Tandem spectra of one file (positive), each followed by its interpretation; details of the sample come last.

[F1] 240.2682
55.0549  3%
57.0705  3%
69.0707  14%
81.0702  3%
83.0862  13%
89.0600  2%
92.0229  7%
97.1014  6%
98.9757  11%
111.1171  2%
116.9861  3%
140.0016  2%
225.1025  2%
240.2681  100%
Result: Ion formula C16H34N+; adduct and structure open. Elutes at 5.1 min.

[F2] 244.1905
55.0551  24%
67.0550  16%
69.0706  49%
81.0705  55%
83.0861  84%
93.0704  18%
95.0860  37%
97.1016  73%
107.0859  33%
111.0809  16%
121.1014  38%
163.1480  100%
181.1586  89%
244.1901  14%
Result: Peaks explained: 181.1586 C12H21O+, 163.1480 C12H19+, 97.1016 C7H13+, 83.0861 C6H11+, 81.0705 C6H9+, 69.0706 C5H9+. C13H26NO3+; most likely C13H25NO3 as [M+H]+. No structure assigned. Class: Fatty Acyls. Elutes at 5.6 min.
Structure candidates for C13H25NO3 [M+H]+, most likely first: 13-amino-13-oxotridecanoic acid, NC(=O)CCCCCCCCCCCC(=O)O (in silico), p=0.13; none of these, p=0.87

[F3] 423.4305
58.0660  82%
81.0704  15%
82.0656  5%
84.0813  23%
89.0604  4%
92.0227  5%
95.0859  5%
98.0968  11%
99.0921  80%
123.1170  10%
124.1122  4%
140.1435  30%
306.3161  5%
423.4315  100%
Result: Fragments: 140.1435 C9H18N+, 99.0921 C5H11N2+, 98.0968 C6H12N+, 84.0813 C5H10N+, 81.0704 C6H9+, 58.0660 C3H8N+. C27H55N2O+; most likely C27H54N2O as [M+H]+. No structure assigned. Elutes at 6.4 min.
Structure candidates for C27H54N2O [M+H]+, most likely first: N-(2,2,6,6-tetramethylpiperidin-4-yl)octadecanamide, CCCCCCCCCCCCCCCCCC(=O)NC1CC(C)(C)NC(C)(C)C1, p=0.39; none of these, p=0.61

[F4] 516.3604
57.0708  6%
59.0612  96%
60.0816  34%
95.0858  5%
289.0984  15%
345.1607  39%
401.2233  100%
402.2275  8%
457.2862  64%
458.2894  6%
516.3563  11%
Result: No confident match or formula. Elutes at 6.0 min.

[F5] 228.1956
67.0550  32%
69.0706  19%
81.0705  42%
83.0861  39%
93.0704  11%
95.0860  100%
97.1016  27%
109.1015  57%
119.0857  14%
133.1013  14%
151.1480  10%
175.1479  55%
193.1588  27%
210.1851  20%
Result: Ion formula C13H26NO2+; adduct and structure open. Class: Fatty Acyls. Elutes at 5.6 min.

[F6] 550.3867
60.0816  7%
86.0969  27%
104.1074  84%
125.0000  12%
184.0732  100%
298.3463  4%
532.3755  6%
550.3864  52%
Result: Fragment formulas: 184.0732 C5H15NO4P+, 125.0000 C2H6O4P+, 104.1074 C5H14NO+, 86.0969 C5H12N+, 60.0816 C3H10N+. Fragments are those of a lysophosphatidylcholine. Mass fits LPC 20:1, C28H56NO7P, as [M+H]+. Double-bond position and branching are not determined. Elutes at 5.1 min.

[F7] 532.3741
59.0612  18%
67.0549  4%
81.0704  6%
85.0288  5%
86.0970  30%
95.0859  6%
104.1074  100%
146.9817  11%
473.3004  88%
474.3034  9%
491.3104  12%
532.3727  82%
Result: The precursor loses C3H9N (trimethylamine) to 473.3004. Diagnostic: 104.1074 choline. Tentative: LPC O-18:0 (C26H56NO6P, [M+Na]+). Elutes at 5.8 min.

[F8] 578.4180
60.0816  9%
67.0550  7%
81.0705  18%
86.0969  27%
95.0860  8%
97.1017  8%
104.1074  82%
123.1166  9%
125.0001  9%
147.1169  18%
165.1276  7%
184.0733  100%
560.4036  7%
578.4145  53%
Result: Peaks explained: 184.0733 C5H15NO4P+, 147.1169 C11H15+, 104.1074 C5H14NO+, 86.0969 C5H12N+. Fragments are those of a lysophosphatidylcholine. Mass fits LPC 22:1, C30H60NO7P, as [M+H]+. Elutes at 6.4 min.

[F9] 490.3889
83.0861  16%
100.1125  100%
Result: Peaks explained: 100.1125 C6H14N+, 83.0861 C6H11+. Ion formula C30H52NO4+; adduct and structure open. Elutes at 5.6 min.

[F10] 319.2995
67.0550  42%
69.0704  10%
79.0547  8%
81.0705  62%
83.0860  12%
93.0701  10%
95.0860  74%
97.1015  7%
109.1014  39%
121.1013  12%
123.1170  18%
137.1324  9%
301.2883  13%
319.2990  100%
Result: Ion formula C22H39O+; adduct and structure open. Elutes at 6.3 min.

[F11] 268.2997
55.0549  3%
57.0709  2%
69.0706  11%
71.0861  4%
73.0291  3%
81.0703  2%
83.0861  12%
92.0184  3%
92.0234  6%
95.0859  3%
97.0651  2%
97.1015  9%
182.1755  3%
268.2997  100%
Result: Peaks explained: 97.1015 C7H13+, 83.0861 C6H11+, 71.0861 C5H11+, 69.0706 C5H9+. Ion formula C18H38N+; adduct and structure open. Elutes at 6.4 min.

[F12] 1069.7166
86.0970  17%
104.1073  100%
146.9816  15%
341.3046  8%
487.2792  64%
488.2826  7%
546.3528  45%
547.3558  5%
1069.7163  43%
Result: Ion formula C52H108N2NaO14P2+; adduct and structure open. Elutes at 5.0 min.

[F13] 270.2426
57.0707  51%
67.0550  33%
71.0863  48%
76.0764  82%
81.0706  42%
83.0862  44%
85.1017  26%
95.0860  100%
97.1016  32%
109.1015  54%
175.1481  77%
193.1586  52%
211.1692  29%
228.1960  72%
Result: Assigned ions: 228.1960 C13H26NO2+, 175.1481 C13H19+, 95.0860 C7H11+, 76.0764 C3H10NO+. Ion formula C16H32NO2+; adduct and structure open. Elutes at 5.4 min.

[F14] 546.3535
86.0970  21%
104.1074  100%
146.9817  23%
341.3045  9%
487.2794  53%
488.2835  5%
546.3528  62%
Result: Lipid LPC 18:0 (C26H54NO7P, [M+Na]+), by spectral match. Branching and the place of the chain on the backbone are not determined. Elutes at 5.2 min.

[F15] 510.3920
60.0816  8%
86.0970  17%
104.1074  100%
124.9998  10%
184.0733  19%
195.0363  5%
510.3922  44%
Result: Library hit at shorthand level: LPC O-18:0 | C26H56NO6P | [M+H]+. Branching and the place of the chain on the backbone are not determined. Elutes at 5.5 min.

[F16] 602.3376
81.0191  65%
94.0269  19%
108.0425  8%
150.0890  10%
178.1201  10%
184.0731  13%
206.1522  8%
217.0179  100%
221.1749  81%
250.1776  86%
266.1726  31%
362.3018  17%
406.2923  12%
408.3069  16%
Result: Not annotated. Elutes at 5.4 min.

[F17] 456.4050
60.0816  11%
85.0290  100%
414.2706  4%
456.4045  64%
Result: CAR 20:0, C27H53NO4, [M+H]+; acylcarnitine by its class-specific fragments. Branching and the place of the chain on the backbone are not determined. Elutes at 6.2 min.

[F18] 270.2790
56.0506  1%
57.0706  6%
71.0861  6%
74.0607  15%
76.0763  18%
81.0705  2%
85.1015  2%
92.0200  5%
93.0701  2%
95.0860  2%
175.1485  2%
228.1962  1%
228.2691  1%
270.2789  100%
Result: Fragments: 76.0763 C3H10NO+, 74.0607 C3H8NO+, 71.0861 C5H11+, 57.0706 C4H9+. Ion formula C17H36NO+; adduct and structure open. Elutes at 5.6 min.

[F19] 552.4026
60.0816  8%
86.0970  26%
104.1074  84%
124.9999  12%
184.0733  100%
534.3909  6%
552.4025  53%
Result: Lipid: LPC 20:0 (C28H58NO7P, [M+H]+). The spectrum gives chain length, not branching or attachment site. Elutes at 6.4 min.

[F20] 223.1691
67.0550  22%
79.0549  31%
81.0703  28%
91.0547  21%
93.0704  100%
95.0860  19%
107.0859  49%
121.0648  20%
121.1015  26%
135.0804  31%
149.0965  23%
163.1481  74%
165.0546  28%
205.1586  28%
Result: Peaks explained: 163.1481 C12H19+, 93.0704 C7H9+. Ion formula C14H23O2+; adduct and structure open. Elutes at 5.8 min.

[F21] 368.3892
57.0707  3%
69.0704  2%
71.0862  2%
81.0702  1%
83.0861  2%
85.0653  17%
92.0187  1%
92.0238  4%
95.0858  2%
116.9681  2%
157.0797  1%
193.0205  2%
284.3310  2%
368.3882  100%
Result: Ion formula C24H50NO+; adduct and structure open. Elutes at 5.1 min.

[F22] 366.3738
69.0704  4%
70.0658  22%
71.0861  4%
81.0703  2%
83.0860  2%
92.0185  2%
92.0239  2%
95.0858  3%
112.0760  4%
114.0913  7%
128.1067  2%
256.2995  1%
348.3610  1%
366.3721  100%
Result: Peaks explained: 114.0913 C6H12NO+, 71.0861 C5H11+, 70.0658 C4H8N+, 69.0704 C5H9+. Ion formula C24H48NO+; adduct and structure open. Elutes at 5.2 min.

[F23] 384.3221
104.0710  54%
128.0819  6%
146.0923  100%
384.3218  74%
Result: Fragment formulas: 146.0923 C5H12N3O2+, 128.0819 C5H10N3O+, 104.0710 C4H10NO2+. C21H42N3O3+; most likely C21H41N3O3 as [M+H]+. No structure assigned. Class: Carboxylic acids and derivatives. Elutes at 5.1 min.
Structure candidates for C21H41N3O3 [M+H]+, most likely first: CCCCCCCCCCCCCCCC(=O)NC(=N)N(C)CC(=O)OC (in silico), p=0.15; none of these, p=0.85

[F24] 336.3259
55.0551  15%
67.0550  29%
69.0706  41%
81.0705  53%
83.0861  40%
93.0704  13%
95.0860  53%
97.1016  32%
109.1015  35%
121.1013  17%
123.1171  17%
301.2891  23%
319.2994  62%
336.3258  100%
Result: Ion formula C22H42NO+; adduct and structure open. Elutes at 6.3 min.

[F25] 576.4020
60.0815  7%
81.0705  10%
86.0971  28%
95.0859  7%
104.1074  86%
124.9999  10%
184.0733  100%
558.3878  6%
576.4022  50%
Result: Fragments: 184.0733 C5H15NO4P+, 124.9999 C2H6O4P+, 104.1074 C5H14NO+, 86.0971 C5H12N+, 81.0705 C6H9+, 60.0815 C3H10N+. Level 3: LPC 22:2 | C30H58NO7P | [M+H]+. Elutes at 5.3 min.

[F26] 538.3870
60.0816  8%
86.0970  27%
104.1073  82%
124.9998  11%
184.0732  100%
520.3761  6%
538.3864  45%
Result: Fragments: 184.0732 C5H15NO4P+, 104.1073 C5H14NO+, 86.0970 C5H12N+. [M+H]+ of LPC 19:0, C27H56NO7P (rule-based lipid annotation). The spectrum gives chain length, not branching or attachment site. Elutes at 5.6 min.

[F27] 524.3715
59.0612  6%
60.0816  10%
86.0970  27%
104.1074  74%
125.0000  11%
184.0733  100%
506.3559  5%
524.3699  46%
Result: Peaks explained: 184.0733 C5H15NO4P+, 104.1074 C5H14NO+. Fragments are those of a lysophosphatidylcholine. Mass fits LPC 18:0, C26H54NO7P, as [M+H]+. Elutes at 5.8 min.

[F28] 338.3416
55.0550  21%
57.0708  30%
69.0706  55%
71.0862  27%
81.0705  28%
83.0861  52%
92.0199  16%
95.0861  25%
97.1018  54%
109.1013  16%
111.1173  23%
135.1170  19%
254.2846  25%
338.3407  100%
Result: FA 22:1 amide, C22H43NO, [M+H]+ (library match). Elutes at 6.2 min.

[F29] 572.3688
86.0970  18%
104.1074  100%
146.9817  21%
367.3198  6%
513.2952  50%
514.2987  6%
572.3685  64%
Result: C28H56NNaO7P+; most likely C28H56NO7P as [M+Na]+. No structure assigned. Class: Glycerophospholipids. Elutes at 5.1 min.

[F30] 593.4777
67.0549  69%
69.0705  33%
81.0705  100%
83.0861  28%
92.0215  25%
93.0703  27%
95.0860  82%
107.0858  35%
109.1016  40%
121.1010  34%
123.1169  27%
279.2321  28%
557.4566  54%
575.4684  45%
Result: Main product ions: 557.4566 C36H61O4+, 95.0860 C7H11+, 81.0705 C6H9+, 67.0549 C5H7+. Ion formula probably C36H65O6+. Elutes at 5.8 min.

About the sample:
Organism: Homo sapiens
Acquired on: Q-Exactive MS
Study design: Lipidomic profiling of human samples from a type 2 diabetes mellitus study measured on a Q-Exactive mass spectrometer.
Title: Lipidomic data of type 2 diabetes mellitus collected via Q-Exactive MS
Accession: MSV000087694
